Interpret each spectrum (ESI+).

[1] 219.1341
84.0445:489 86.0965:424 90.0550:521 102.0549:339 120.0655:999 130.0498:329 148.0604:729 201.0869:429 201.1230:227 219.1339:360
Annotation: Likely formula C9H18N2O4 ([M+H]+, ion C9H19N2O4+). Class: Carboxylic acids and derivatives. Estimated probability 1.00. tR 51 s.
Assigned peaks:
- 84.0445: C4H6NO+
- 86.0965: C5H12N+
- 90.0550: C3H8NO2+
- 102.0549: C4H8NO2+
- 120.0655: C4H10NO3+
- 130.0498: C5H8NO3+
- 148.0604: C5H10NO4+
- 201.1230: C9H17N2O3+
- 219.1339: precursor
Possible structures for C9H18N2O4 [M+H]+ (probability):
- valylthreonine, CC(C)C(N)C(=O)NC(C(=O)O)C(C)O 0.19
- none of these 0.81

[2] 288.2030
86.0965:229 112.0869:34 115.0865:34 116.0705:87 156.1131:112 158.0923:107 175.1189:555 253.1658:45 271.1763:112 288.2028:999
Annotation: C12H25N5O3, [M+H]+: isoleucylarginine or an isomer (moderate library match). CCC(C)C(N)C(=O)NC(CCCN=C(N)N)C(=O)O. (Carboxylic acids and derivatives). tR 54 s.
Assigned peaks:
- 86.0965: C5H12N+
- 112.0869: C5H10N3+
- 115.0865: C5H11N2O+
- 116.0705: C5H10NO2+
- 156.1131: C7H14N3O+
- 158.0923: C6H12N3O2+
- 175.1189: C6H15N4O2+
- 253.1658: C12H21N4O2+
- 288.2028: precursor

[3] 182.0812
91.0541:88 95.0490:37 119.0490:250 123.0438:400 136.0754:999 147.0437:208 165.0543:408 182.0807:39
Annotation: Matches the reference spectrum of Tyrosine. Formula C9H11NO3, ion [M+H]+, structure c1(O)ccc(CC(N)C(=O)O)cc1. Belongs to Organic acids and derivatives / Carboxylic acids and derivatives. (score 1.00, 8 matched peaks). tR 55 s.
Assigned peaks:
- 91.0541: C7H7+
- 95.0490: C6H7O+
- 119.0490: C8H7O+
- 123.0438: C7H7O2+
- 136.0754: C8H10NO+
- 147.0437: C9H7O2+
- 165.0543: C9H9O3+
- 182.0807: precursor

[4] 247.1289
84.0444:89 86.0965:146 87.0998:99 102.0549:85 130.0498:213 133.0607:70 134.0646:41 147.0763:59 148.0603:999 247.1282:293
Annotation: Likely formula C10H18N2O5 ([M+H]+, ion C10H19N2O5+). Class: Carboxylic acids and derivatives. Estimated probability 0.98. tR 52 s.
Assigned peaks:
- 84.0444: C4H6NO+
- 86.0965: C5H12N+
- 102.0549: C4H8NO2+
- 130.0498: C5H8NO3+
- 133.0607: C4H9N2O3+
- 147.0763: C5H11N2O3+
- 148.0603: C5H10NO4+
- 247.1282: precursor

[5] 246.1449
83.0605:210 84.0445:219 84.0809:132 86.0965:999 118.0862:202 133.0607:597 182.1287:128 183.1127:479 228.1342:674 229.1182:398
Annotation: Likely formula C10H19N3O4 ([M+H]+, ion C10H20N3O4+). Class: Carboxylic acids and derivatives. Estimated probability 0.90. tR 55 s.
Assigned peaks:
- 83.0605: C4H7N2+
- 84.0445: C4H6NO+
- 84.0809: C5H10N+
- 86.0965: C5H12N+
- 118.0862: C5H12NO2+
- 133.0607: C4H9N2O3+
- 182.1287: C9H16N3O+
- 183.1127: C9H15N2O2+
- 228.1342: C10H18N3O3+
- 229.1182: C10H17N2O4+

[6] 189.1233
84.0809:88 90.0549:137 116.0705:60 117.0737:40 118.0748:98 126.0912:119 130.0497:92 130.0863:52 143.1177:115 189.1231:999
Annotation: Likely formula C8H16N2O3 ([M+H]+, ion C8H17N2O3+). Estimated probability 0.85. tR 52 s.
Assigned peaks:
- 84.0809: C5H10N+
- 90.0549: C3H8NO2+
- 116.0705: C5H10NO2+
- 126.0912: C7H12NO+
- 130.0497: C5H8NO3+
- 130.0863: C6H12NO2+
- 143.1177: C7H15N2O+
- 189.1231: precursor

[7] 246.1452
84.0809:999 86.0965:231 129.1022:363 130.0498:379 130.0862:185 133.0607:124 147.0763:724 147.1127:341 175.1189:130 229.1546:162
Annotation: Likely formula C10H19N3O4 ([M+H]+, ion C10H20N3O4+). Class: Carboxylic acids and derivatives. Estimated probability 0.99. tR 50 s.
Assigned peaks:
- 84.0809: C5H10N+
- 86.0965: C5H12N+
- 129.1022: C6H13N2O+
- 130.0498: C5H8NO3+
- 130.0862: C6H12NO2+
- 133.0607: C4H9N2O3+
- 147.0763: C5H11N2O3+
- 147.1127: C6H15N2O2+

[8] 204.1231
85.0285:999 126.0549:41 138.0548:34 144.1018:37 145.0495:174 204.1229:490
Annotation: The ion is C9H18NO4+. Estimated probability 1.00. tR 54 s.
Assigned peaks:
- 85.0285: C4H5O2+
- 126.0549: C6H8NO2+
- 145.0495: C6H9O4+
- 204.1229: precursor

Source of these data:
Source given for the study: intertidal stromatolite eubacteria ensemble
MS platform: Q Exactive
Material: pool water (dissolved organic matter)
Method: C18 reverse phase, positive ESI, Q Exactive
Extract: methanol (100%)
Site: S8
Setting: stromatolite barrage pool
Dataset: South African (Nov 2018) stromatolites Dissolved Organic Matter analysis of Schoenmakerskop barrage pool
